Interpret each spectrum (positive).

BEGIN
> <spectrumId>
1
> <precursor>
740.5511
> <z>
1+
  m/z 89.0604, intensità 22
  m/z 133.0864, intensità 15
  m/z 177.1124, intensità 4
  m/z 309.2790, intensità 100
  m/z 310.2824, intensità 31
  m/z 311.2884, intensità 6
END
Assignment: C38H78NO12+; most likely C38H74O12 as [M+NH4]+. No structure assigned. Likely class: Fatty Acyls. Confidence 0.99. RT 14.5 min.
Peak formulas, by exact mass: m/z 89.0604 C4H9O2+; m/z 133.0864 C6H13O3+; m/z 309.2790 C20H37O2+
Ranked candidates for C38H74O12 [M+NH4]+: CCCCCCCCC=CCCCCCCCC(=O)OCCOCCOCCOCCOCCOCCOCCOCCOCCOCCO (in silico) (0.22); not listed (0.78)

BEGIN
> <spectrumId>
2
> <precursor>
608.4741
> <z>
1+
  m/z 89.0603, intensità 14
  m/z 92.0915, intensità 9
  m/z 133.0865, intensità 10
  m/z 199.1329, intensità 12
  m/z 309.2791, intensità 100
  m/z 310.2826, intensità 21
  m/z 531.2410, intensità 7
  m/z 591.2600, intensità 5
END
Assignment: C32H66NO9+; most likely C32H62O9 as [M+NH4]+. No structure assigned. Confidence 0.96. RT 14.7 min.
Peak formulas, by exact mass: m/z 199.1329 C11H19O3+; m/z 309.2791 C20H37O2+
Ranked candidates for C32H62O9 [M+NH4]+: CCCCCCCCC=CCCCCCCCC(=O)OCCOCCOCCOCCOCCOCCOCCO (in silico) (0.17); not listed (0.83)

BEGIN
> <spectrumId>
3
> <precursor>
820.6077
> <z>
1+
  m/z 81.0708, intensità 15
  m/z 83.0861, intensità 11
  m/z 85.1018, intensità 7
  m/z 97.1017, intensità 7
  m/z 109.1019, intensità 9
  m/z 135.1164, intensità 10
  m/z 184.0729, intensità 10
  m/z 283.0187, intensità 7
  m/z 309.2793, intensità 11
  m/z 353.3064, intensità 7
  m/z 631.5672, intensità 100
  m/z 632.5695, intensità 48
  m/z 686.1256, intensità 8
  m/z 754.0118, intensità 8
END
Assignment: Level 3: PG 38:2 | C44H83O10P | [M+NH4]+. Sum composition; the individual chains are not resolved. RT 15.3 min.
Peak formulas, by exact mass: m/z 81.0708 C6H9+; m/z 83.0861 C6H11+; m/z 85.1018 C6H13+; m/z 97.1017 C7H13+; m/z 109.1019 C8H13+; m/z 135.1164 C10H15+; m/z 309.2793 C20H37O2+; m/z 353.3064 C22H41O3+; m/z 631.5672 C41H75O4+ (loss of C3H12NO6P)

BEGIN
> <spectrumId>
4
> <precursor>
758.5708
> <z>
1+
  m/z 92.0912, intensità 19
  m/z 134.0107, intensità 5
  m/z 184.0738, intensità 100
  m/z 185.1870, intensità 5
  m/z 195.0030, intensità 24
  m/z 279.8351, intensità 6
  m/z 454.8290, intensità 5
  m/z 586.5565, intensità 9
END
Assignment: [M+H]+ of PC 34:2, C42H80NO8P (rule-based lipid annotation). Sum composition; the individual chains are not resolved. RT 15.6 min.
Peak formulas, by exact mass: m/z 184.0738 C5H15NO4P+; m/z 586.5565 C39H72NO2+ (loss of C3H9O6P)

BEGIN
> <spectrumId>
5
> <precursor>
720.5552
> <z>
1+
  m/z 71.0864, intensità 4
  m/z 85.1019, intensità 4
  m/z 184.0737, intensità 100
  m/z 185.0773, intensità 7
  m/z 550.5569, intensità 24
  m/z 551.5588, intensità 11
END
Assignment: Lipid: PC 31:0 (C39H78NO8P, [M+H]+). Only the total of carbons and double bonds is known. RT 16.5 min.
Peak formulas, by exact mass: m/z 184.0737 C5H15NO4P+; m/z 550.5569 C36H72NO2+ (loss of C3H7O6P)

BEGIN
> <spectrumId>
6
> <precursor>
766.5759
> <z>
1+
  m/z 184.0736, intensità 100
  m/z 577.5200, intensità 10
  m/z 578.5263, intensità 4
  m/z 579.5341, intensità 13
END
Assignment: Lipid: PC O-36:5 (C44H80NO7P, [M+H]+). RT 16.6 min.
Peak formulas, by exact mass: m/z 184.0736 C5H15NO4P+; m/z 577.5200 C37H69O4+ (loss of C7H12NO3P)

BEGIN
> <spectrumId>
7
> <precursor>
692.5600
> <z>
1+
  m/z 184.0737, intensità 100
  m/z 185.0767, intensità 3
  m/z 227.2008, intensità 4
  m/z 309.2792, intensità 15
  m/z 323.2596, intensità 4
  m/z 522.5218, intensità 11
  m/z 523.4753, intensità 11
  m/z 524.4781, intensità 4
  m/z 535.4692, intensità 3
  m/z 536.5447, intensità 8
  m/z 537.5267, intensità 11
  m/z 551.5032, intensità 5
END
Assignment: [M+H]+ of PC O-30:0, C38H78NO7P (rule-based lipid annotation). RT 16.7 min.
Peak formulas, by exact mass: m/z 184.0737 C5H15NO4P+; m/z 309.2792 C20H37O2+; m/z 523.4753 C33H63O4+ (loss of C5H16NO3P); m/z 536.5447 C35H70NO2+ (loss of C3H9O5P); m/z 537.5267 C35H69O3+ (loss of C3H10NO4P); m/z 551.5032 C35H67O4+ (loss of C3H12NO3P)

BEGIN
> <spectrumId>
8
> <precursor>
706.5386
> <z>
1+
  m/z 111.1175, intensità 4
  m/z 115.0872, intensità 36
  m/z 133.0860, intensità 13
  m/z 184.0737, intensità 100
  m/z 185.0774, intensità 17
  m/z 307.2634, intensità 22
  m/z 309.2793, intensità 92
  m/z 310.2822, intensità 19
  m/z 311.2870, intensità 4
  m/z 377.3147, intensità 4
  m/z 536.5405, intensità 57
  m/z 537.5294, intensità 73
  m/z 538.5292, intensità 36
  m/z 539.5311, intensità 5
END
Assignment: Level 3: PC 30:0 | C38H76NO8P | [M+H]+. RT 17.0 min.
Peak formulas, by exact mass: m/z 111.1175 C8H15+; m/z 184.0737 C5H15NO4P+; m/z 307.2634 C20H35O2+; m/z 309.2793 C20H37O2+; m/z 536.5405 C35H70NO2+ (loss of C3H7O6P)

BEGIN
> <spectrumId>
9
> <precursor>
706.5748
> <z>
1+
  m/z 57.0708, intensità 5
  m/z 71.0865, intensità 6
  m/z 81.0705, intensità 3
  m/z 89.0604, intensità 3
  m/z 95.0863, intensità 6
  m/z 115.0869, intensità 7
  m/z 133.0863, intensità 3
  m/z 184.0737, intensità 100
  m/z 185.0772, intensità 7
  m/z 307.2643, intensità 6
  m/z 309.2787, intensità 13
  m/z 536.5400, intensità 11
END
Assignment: Lipid: PC O-31:0 (C39H80NO7P, [M+H]+). RT 17.2 min.
Peak formulas, by exact mass: m/z 57.0708 C4H9+; m/z 71.0865 C5H11+; m/z 95.0863 C7H11+; m/z 184.0737 C5H15NO4P+; m/z 307.2643 C20H35O2+; m/z 309.2787 C20H37O2+; m/z 536.5400 C35H70NO2+ (loss of C4H11O5P)

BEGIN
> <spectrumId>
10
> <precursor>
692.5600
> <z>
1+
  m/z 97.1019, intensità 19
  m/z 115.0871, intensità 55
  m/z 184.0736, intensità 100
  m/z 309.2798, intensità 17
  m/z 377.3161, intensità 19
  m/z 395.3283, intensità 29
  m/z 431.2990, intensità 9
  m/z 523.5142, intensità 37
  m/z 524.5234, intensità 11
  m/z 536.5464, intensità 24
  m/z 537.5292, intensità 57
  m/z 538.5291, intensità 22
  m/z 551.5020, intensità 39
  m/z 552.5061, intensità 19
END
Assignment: [M+H]+ of PC O-30:0, C38H78NO7P (rule-based lipid annotation). Only the total of carbons and double bonds is known. RT 17.4 min.
Peak formulas, by exact mass: m/z 97.1019 C7H13+; m/z 184.0736 C5H15NO4P+; m/z 309.2798 C20H37O2+; m/z 395.3283 C21H48O4P+; m/z 523.5142 C37H65N+•; m/z 524.5234 C37H66N+ (loss of CH13O7P)

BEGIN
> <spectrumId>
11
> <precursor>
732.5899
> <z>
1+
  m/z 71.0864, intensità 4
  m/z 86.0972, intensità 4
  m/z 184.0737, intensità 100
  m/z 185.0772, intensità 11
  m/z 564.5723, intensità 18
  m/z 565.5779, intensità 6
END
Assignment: Lipid: PC O-33:1 (C41H82NO7P, [M+H]+). RT 17.6 min.
Peak formulas, by exact mass: m/z 184.0737 C5H15NO4P+; m/z 564.5723 C37H74NO2+ (loss of C4H9O5P)

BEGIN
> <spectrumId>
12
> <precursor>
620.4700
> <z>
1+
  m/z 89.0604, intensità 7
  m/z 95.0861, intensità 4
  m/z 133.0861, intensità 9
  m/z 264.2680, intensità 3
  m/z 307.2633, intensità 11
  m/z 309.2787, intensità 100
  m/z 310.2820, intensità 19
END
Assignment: C33H66NO9+; most likely C33H62O9 as [M+NH4]+. No structure assigned. Confidence 0.94. RT 17.8 min.
Peak formulas, by exact mass: m/z 95.0861 C7H11+; m/z 307.2633 C20H35O2+; m/z 309.2787 C20H37O2+
Ranked candidates for C33H62O9 [M+NH4]+: CCCCCCCCC=CCCCCCCCC(=O)OCCOCC(OCCO)C1CCC(OCCO)C1OCCO (0.11); not listed (0.89)

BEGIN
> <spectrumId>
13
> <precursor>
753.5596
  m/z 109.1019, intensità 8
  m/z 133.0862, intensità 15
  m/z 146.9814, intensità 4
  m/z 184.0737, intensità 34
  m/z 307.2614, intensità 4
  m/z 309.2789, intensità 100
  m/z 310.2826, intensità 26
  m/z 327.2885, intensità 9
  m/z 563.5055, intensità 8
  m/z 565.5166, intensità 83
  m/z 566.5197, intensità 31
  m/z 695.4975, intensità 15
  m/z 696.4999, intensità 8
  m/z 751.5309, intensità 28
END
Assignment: No annotation. RT 17.9 min.

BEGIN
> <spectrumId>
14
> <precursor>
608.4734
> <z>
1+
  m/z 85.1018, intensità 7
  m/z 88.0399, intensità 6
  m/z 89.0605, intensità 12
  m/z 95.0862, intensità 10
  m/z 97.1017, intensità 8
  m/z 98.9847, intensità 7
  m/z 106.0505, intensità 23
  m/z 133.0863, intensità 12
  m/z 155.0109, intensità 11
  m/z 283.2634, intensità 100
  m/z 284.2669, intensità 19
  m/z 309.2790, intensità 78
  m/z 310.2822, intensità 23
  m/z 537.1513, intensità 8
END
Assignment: Composition C32H66NO9+; not identified further. Confidence 0.97. RT 18.1 min.
Peak formulas, by exact mass: m/z 85.1018 C6H13+; m/z 95.0862 C7H11+; m/z 97.1017 C7H13+; m/z 283.2634 C18H35O2+; m/z 309.2790 C20H37O2+

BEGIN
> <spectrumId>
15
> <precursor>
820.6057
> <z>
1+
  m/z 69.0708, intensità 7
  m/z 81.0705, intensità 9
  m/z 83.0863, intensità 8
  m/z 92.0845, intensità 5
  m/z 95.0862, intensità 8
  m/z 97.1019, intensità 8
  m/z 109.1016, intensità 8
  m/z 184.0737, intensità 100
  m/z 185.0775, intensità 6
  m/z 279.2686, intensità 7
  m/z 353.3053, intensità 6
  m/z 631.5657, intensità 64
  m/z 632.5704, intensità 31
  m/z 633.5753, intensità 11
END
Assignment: Composition C44H87NO10P+; not identified further. Likely class: Glycerophospholipids. Confidence 0.95. RT 18.4 min.
Peak formulas, by exact mass: m/z 69.0708 C5H9+; m/z 81.0705 C6H9+; m/z 83.0863 C6H11+; m/z 95.0862 C7H11+; m/z 97.1019 C7H13+; m/z 109.1016 C8H13+; m/z 184.0737 C5H15NO4P+; m/z 279.2686 C19H35O+; m/z 353.3053 C22H41O3+; m/z 631.5657 C41H75O4+ (loss of C3H12NO6P)

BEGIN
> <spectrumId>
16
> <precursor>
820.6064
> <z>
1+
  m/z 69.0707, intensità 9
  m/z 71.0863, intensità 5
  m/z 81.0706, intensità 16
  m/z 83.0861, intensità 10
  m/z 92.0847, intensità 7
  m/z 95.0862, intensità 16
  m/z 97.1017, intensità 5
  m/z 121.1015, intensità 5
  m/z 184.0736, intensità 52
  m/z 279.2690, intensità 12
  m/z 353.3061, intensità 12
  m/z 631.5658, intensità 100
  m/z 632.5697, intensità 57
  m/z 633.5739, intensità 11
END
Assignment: Composition C44H87NO10P+; not identified further. Likely class: Glycerophospholipids. Confidence 0.95. RT 19.0 min.
Peak formulas, by exact mass: m/z 69.0707 C5H9+; m/z 71.0863 C5H11+; m/z 81.0706 C6H9+; m/z 83.0861 C6H11+; m/z 95.0862 C7H11+; m/z 97.1017 C7H13+; m/z 121.1015 C9H13+; m/z 184.0736 C5H15NO4P+; m/z 279.2690 C19H35O+; m/z 353.3061 C22H41O3+; m/z 631.5658 C41H75O4+ (loss of C3H12NO6P)

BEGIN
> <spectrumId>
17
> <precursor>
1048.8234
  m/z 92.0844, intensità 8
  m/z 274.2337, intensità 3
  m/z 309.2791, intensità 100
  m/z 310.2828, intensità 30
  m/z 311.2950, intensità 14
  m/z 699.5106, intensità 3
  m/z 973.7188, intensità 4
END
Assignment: No annotation. RT 20.0 min.

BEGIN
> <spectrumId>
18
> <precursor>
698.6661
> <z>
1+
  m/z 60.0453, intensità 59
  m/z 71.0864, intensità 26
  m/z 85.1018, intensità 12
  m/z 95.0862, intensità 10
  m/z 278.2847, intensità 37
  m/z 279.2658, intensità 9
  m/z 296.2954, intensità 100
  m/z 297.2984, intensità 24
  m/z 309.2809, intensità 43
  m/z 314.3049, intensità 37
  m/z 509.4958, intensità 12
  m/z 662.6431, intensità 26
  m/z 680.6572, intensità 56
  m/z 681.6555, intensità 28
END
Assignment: C43H88NO5+; most likely C43H87NO5 as [M+H]+. No structure assigned. Likely class: Sphingolipids. Confidence 0.97. RT 20.1 min.
Peak formulas, by exact mass: m/z 60.0453 C2H6NO+; m/z 71.0864 C5H11+; m/z 85.1018 C6H13+; m/z 95.0862 C7H11+; m/z 278.2847 C19H36N+; m/z 296.2954 C19H38NO+; m/z 309.2809 C20H37O2+; m/z 509.4958 C33H65O3+ (loss of C10H23NO2); m/z 680.6572 C43H86NO4+ (loss of H2O)

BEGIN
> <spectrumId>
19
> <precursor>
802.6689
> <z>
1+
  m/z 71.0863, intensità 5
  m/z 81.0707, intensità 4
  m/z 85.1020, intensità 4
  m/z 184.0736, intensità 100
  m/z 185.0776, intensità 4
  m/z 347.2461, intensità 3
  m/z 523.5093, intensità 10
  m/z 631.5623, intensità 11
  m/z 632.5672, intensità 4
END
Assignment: ether phosphatidylcholine; PC O-38:1; C46H92NO7P; [M+H]+. Only the total of carbons and double bonds is known. RT 20.5 min.
Peak formulas, by exact mass: m/z 71.0863 C5H11+; m/z 81.0707 C6H9+; m/z 85.1020 C6H13+; m/z 184.0736 C5H15NO4P+; m/z 523.5093 C34H67O3+

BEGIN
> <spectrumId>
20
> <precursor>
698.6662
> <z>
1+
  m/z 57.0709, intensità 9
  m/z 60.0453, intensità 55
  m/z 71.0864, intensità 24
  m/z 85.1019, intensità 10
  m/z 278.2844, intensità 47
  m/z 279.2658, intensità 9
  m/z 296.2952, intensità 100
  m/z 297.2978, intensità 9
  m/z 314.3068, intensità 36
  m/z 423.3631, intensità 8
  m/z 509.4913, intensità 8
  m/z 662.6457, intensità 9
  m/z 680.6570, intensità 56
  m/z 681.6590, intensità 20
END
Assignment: C43H88NO5+; most likely C43H87NO5 as [M+H]+. No structure assigned. Confidence 0.97. RT 20.7 min.
Peak formulas, by exact mass: m/z 57.0709 C4H9+; m/z 60.0453 C2H6NO+; m/z 71.0864 C5H11+; m/z 85.1019 C6H13+; m/z 278.2844 C19H36N+; m/z 296.2952 C19H38NO+; m/z 314.3068 C19H40NO2+; m/z 662.6457 C43H84NO3+ (loss of 2 H2O); m/z 680.6570 C43H86NO4+ (loss of H2O)

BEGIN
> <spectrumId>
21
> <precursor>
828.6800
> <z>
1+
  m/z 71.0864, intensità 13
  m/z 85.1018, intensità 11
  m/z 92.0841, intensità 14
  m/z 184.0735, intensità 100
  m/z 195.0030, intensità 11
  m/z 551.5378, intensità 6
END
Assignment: Level 3: PC O-40:2 | C48H94NO7P | [M+H]+. RT 20.8 min.
Peak formulas, by exact mass: m/z 71.0864 C5H11+; m/z 85.1018 C6H13+; m/z 184.0735 C5H15NO4P+

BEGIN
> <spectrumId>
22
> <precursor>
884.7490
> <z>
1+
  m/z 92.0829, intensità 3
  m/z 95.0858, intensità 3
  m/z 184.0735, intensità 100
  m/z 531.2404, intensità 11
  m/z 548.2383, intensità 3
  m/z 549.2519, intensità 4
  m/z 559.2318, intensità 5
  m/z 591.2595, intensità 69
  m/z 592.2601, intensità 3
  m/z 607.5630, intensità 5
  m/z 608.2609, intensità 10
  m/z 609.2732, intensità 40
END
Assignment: ether phosphatidylcholine; PC O-44:2; C52H102NO7P; [M+H]+. RT 20.8 min.
Peak formulas, by exact mass: m/z 184.0735 C5H15NO4P+

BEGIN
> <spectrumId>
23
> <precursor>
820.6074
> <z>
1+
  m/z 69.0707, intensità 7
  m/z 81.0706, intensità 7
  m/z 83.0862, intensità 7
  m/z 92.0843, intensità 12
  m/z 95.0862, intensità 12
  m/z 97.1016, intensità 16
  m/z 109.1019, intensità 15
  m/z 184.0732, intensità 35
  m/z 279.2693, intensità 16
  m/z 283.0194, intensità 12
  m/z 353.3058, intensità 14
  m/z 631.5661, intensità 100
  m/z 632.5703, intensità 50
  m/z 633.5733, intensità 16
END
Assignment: [M+NH4]+ of PG 38:2, C44H83O10P (rule-based lipid annotation). Only the total of carbons and double bonds is known. RT 21.1 min.
Peak formulas, by exact mass: m/z 69.0707 C5H9+; m/z 81.0706 C6H9+; m/z 83.0862 C6H11+; m/z 95.0862 C7H11+; m/z 97.1016 C7H13+; m/z 109.1019 C8H13+; m/z 279.2693 C19H35O+; m/z 353.3058 C22H41O3+; m/z 631.5661 C41H75O4+ (loss of C3H12NO6P)

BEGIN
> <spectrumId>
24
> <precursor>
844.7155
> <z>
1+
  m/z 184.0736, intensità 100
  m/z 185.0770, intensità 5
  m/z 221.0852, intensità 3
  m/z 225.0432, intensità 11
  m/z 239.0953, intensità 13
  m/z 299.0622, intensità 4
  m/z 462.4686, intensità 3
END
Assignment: ether phosphatidylcholine; PC O-41:1; C49H98NO7P; [M+H]+. Only the total of carbons and double bonds is known. RT 21.4 min.
Peak formulas, by exact mass: m/z 184.0736 C5H15NO4P+

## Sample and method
Organism or sample type: Theonella swinhoei
Mass spectrometer: Q Exactive
Study design: Extracts of Theonella swinhoei (white chemotype) sponges from Israel and Japan were analysed by LC-MS to study production of theonellamide peptides. Runs cover whole sponge, separated cell fractions and different extraction or acquisition settings.
Preparation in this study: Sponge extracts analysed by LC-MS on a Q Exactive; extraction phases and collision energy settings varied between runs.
Sample: extract: 2-phase extraction
Data set: Theonella swinhoei (white chemotype)
